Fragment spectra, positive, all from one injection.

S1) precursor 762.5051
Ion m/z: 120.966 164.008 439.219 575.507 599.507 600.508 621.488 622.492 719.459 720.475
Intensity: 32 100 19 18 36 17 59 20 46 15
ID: The ion is C41H74NNaO8P+. Retention 730 s.
Annotated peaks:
719.459: C39H69NaO8P+ (C2H5N lost)
599.507: C39H67O4+
164.008: C2H8NNaO4P+

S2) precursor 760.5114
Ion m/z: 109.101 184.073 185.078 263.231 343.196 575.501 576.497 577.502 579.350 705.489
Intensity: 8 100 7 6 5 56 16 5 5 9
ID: [M+H]+ of PS 34:2, C40H74NO10P (rule-based lipid annotation). Retention 536 s.
Annotated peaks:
576.497: C36H66NO4+
575.501: C37H67O4+
109.101: C8H13+

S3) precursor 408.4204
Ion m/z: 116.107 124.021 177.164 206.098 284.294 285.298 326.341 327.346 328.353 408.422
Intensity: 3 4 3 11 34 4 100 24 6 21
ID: Likely formula C27H53NO ([M+H]+, ion C27H54NO+). Class: Fatty Acyls. Retention 576 s.
Annotated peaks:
408.422: C27H54NO+ precursor
326.341: C21H44NO+ (C6H10 lost)
284.294: C18H38NO+

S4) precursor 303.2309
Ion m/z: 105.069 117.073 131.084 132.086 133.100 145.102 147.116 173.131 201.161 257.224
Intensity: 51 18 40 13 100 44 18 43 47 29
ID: The ion is C20H31O2+. Class: Prenol lipids. Retention 417 s.
Annotated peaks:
147.116: C11H15+
145.102: C11H13+
133.100: C10H13+
131.084: C10H11+
105.069: C8H9+

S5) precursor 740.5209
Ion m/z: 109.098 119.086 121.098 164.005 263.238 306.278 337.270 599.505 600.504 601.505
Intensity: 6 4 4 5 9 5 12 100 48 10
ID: PE 36:4, C41H74NO8P, [M+H]+; phosphatidylethanolamine by its class-specific fragments. Retention 730 s.
Annotated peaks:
599.505: C39H67O4+
306.278: C20H36NO+
263.238: C18H31O+
119.086: C9H11+

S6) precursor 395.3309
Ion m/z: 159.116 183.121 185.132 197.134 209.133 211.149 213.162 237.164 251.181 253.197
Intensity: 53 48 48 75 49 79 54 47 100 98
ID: The ion is C28H43O+. Retention 489 s.
Annotated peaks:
253.197: C19H25+
251.181: C19H23+
237.164: C18H21+
213.162: C16H21+
211.149: C16H19+
209.133: C16H17+
185.132: C14H17+
159.116: C12H15+
Possible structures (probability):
Cerevisterol, CC(C)C(C)C=CC(C)C1CCC2C3=CC(O)C4(O)CC(O)CCC4(C)C3CCC21C as [M+H-2H2O]+: 0.26
ergosta-5,7,22,24(28)-tetraen-3beta-ol, C=C(C=CC(C)C1CCC2C3=CC=C4CC(O)CCC4(C)C3CCC21C)C(C)C as [M+H]+: 0.14
2beta,3beta,12alpha-trihydroxyergosta-7,22-diene, CC(C)C(C)C=CC(C)C1CCC2C3=CCC4CC(O)C(O)CC4(C)C3CC(O)C21C as [M+H-2H2O]+: 0.06
not listed: 0.54

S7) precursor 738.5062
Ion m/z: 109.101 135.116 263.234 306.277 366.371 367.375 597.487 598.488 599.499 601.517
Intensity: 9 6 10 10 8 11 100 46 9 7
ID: phosphatidylethanolamine; PE 36:5; C41H72NO8P; [M+H]+. Retention 528 s.
Annotated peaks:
601.517: C39H69O4+
597.487: C39H65O4+
366.371: C24H48NO+
306.277: C20H36NO+
135.116: C10H15+
109.101: C8H13+

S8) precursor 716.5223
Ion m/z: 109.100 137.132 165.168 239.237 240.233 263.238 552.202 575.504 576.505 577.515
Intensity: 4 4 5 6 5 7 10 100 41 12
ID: Lipid: PE 34:2 (C39H74NO8P, [M+H]+). Retention 519 s.
Annotated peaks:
575.504: C37H67O4+
263.238: C18H31O+
240.233: C15H30NO+
239.237: C16H31O+
137.132: C10H17+
109.100: C8H13+

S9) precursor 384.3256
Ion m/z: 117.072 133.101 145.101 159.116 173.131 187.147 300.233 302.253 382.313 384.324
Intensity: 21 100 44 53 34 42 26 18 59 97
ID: The ion is C26H42NO+. Retention 454 s.
Annotated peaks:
384.324: C26H42NO+ precursor
300.233: C20H30NO+ (C6H12 lost)
187.147: C14H19+
173.131: C13H17+
159.116: C12H15+
145.101: C11H13+
133.101: C10H13+
Possible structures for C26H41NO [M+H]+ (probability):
CC1=C(C2CCCCN2)C2(C)CCC3C(C(C)C=C4CC(O)CCC43C)C2C1: 0.14
CC(=O)C1=CCC2(C)C3CCC4C(C)(C)C(N(C)C)CCC45CC35CCC12C: 0.09
CC(=O)C1CCC2(C)C3CCC4C(=CC3=CCC12C)CCC(N(C)C)C4(C)C: 0.05
CC1=C(C2CCCNC2)C2(C)CCC3C(C(C)C=C4CC(O)CCC43C)C2C1: 0.05
not listed: 0.67

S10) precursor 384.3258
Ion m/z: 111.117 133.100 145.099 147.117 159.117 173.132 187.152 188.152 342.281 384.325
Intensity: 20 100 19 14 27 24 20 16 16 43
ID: The ion is C26H42NO+. Retention 455 s.
Annotated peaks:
384.325: C26H42NO+ precursor
342.281: C23H36NO+ (C3H6 lost)
173.132: C13H17+
159.117: C12H15+
147.117: C11H15+
133.100: C10H13+
111.117: C8H15+
Possible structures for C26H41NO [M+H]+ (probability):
CC(=O)C1CCC2(C)C3CCC4C(=CC3=CCC12C)CCC(N(C)C)C4(C)C: 0.10
CC1=C(C2CCCCN2)C2(C)CCC3C(C(C)C=C4CC(O)CCC43C)C2C1: 0.10
CCC1C=C2CC(O)CCC2(C)C2CCC3(C)C(C4CCCNC4)=CCC3C12: 0.06
CCC1C=C2CC(O)CCC2(C)C2CCC3(C)C(C4CCNC4)=C(C)CC3C12: 0.05
CC1=C(C2CCCNC2)C2(C)CCC3C(C(C)C=C4CC(O)CCC43C)C2C1: 0.03
not listed: 0.66

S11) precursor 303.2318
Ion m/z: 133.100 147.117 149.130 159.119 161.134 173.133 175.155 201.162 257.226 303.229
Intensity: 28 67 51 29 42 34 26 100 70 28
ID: The ion is C20H31O2+. Retention 425 s.
Annotated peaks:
303.229: C20H31O2+ precursor
257.226: C19H29+ (CH2O2 lost)
201.162: C15H21+
173.133: C13H17+
161.134: C12H17+
147.117: C11H15+
133.100: C10H13+

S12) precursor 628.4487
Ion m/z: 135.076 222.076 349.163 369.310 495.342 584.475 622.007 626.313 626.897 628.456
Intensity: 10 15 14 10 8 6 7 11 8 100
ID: Unassigned. Retention 687 s.

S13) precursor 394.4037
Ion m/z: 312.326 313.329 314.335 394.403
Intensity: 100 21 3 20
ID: Likely formula C26H51NO ([M+H]+, ion C26H52NO+). Class: Fatty Acyls. Retention 560 s.
Annotated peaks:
394.403: C26H52NO+ precursor
312.326: C20H42NO+ (C6H10 lost)
Possible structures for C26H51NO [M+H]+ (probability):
CCCCCCCCCCCCCCCCCCCC(=O)NC1CCCCC1 (in silico): 0.17
not listed: 0.83

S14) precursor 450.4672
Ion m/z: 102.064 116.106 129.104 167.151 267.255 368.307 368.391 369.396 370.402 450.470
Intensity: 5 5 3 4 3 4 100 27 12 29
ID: The ion is C30H60NO+. Retention 638 s.
Annotated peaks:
450.470: C30H60NO+ precursor
370.402: C24H52NO+ (C6H8 lost)
368.391: C24H50NO+ (C6H10 lost)
116.106: C6H14NO+
Possible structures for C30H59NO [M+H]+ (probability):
CCCCCCCCCCCCCCCCCCCCCCCC(=O)NC1CCCCC1 (in silico): 0.10
not listed: 0.90

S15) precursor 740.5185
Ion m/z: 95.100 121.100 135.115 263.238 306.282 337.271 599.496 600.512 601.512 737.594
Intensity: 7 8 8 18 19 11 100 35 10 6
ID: [M+H]+ of PE 36:4, C41H74NO8P (rule-based lipid annotation). Retention 603 s.
Annotated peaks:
600.512: C35H71NO4P+
337.271: C21H37O3+
306.282: C20H36NO+
263.238: C18H31O+
121.100: C9H13+

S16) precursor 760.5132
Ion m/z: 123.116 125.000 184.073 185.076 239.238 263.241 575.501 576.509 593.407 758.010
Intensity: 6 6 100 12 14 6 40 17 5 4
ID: phosphatidylserine; PS 34:2; C40H74NO10P; [M+H]+. Retention 524 s.
Annotated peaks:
576.509: C33H71NO4P+
575.501: C37H67O4+
239.238: C16H31O+
123.116: C9H15+

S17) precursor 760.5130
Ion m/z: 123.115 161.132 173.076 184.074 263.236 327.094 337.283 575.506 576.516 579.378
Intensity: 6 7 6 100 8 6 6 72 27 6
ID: Fragments are those of a phosphatidylserine. Mass fits PS 34:2, C40H74NO10P, as [M+H]+. Retention 540 s.
Annotated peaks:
576.516: C33H70NO6+
575.506: C37H67O4+
263.236: C18H31O+
161.132: C12H17+

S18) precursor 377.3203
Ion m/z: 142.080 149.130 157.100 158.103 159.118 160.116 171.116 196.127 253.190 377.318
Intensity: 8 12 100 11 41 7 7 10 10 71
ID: The ion is C28H41+. This ion alone may not settle the call. Retention 490 s.
Annotated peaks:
377.318: C28H41+ precursor
171.116: C13H15+
157.100: C12H13+

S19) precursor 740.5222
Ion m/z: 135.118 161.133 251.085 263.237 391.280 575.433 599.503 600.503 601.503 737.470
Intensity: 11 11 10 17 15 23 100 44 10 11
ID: Fragments are those of a phosphatidylethanolamine. Mass fits PE 36:4, C41H74NO8P, as [M+H]+. Retention 572 s.
Annotated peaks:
599.503: C39H67O4+
263.237: C18H31O+
251.085: C20H11+
161.133: C12H17+
135.118: C10H15+

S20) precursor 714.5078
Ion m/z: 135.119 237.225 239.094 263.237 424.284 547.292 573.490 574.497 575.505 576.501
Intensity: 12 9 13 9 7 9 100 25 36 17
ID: PE 34:3, C39H72NO8P, [M+H]+; phosphatidylethanolamine by its class-specific fragments. Retention 558 s.
Annotated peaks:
576.501: C36H66NO4+
575.505: C37H67O4+
574.497: C33H69NO4P+
573.490: C37H65O4+
424.284: C20H43NO6P+
263.237: C18H31O+

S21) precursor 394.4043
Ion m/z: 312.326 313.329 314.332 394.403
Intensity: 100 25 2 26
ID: Likely formula C26H51NO ([M+H]+, ion C26H52NO+). Retention 559 s.
Annotated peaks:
394.403: C26H52NO+ precursor
312.326: C20H42NO+ (C6H10 lost)
Possible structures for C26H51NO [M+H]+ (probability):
CCCCCCCCCCCCCCCCCCCC(=O)NC1CCCCC1 (in silico): 0.17
not listed: 0.83

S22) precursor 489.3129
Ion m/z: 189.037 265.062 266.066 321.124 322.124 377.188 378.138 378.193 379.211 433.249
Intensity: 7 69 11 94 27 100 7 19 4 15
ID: Likely formula C29H45O4P ([M+H]+, ion C29H46O4P+). Class: Organic phosphoric acids and derivatives. Retention 515 s.
Annotated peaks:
433.249: C25H38O4P+ (C4H8 lost)
377.188: C21H30O4P+
321.124: C17H22O4P+
Possible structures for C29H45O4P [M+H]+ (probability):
bis(2,4-ditert-butylphenyl) methyl phosphate, COP(=O)(Oc1ccc(C(C)(C)C)cc1C(C)(C)C)Oc1ccc(C(C)(C)C)cc1C(C)(C)C: 0.30
Cc1cc(C(C)(C)C)c(OP(=O)(O)Oc2ccc(C(C)(C)C)cc2C(C)(C)C)c(C(C)(C)C)c1 (in silico): 0.08
not listed: 0.62

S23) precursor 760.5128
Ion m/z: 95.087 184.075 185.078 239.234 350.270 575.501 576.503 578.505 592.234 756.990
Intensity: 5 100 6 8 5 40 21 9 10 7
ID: phosphatidylserine; PS 34:2; C40H74NO10P; [M+H]+. Retention 539 s.
Annotated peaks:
575.501: C37H67O4+
350.270: C21H36NO3+
95.087: C7H11+

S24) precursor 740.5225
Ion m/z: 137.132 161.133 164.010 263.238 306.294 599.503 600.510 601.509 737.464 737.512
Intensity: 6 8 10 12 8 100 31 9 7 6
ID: Lipid: PE 36:4 (C41H74NO8P, [M+H]+). Retention 729 s.
Annotated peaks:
600.510: C35H71NO4P+
599.503: C39H67O4+
263.238: C18H31O+
164.010: C4H7NO4P+
161.133: C12H17+
137.132: C10H17+

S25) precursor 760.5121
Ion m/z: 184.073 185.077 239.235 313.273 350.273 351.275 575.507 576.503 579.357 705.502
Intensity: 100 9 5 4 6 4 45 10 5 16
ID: Fragments are those of a phosphatidylserine. Mass fits PS 34:2, C40H74NO10P, as [M+H]+. Retention 538 s.
Annotated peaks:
705.502: C38H74O9P+ (C2HNO lost)
575.507: C37H67O4+
351.275: C18H39O6+
313.273: C19H37O3+

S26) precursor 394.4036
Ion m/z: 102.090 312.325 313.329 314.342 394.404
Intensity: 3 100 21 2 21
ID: Likely formula C26H51NO ([M+H]+, ion C26H52NO+). Retention 559 s.
Annotated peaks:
394.404: C26H52NO+ precursor
312.325: C20H42NO+ (C6H10 lost)
Possible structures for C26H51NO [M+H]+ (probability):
CCCCCCCCCCCCCCCCCCCC(=O)NC1CCCCC1 (in silico): 0.17
not listed: 0.83

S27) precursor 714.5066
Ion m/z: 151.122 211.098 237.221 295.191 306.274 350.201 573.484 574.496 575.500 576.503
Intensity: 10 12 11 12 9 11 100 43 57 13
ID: Lipid: PE 34:3 (C39H72NO8P, [M+H]+). Retention 562 s.
Annotated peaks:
574.496: C33H69NO4P+
573.484: C37H65O4+
295.191: C17H27O4+
237.221: C16H29O+
211.098: C11H15O4+

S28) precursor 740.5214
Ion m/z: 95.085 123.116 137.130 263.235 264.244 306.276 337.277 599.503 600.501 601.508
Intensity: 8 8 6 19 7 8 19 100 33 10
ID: Level 3: PE 36:4 | C41H74NO8P | [M+H]+. Retention 604 s.
Annotated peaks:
600.501: C38H66NO4+
599.503: C39H67O4+
263.235: C18H31O+
123.116: C9H15+
95.085: C7H11+

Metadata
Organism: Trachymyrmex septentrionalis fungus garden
Acquired on: maXis
Latitude and longitude as deposited: 33.08 N, 81.77 W
Method: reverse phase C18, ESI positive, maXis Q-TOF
Extract: dichloromethane-methanol 2:1
Material: fungus garden
Study: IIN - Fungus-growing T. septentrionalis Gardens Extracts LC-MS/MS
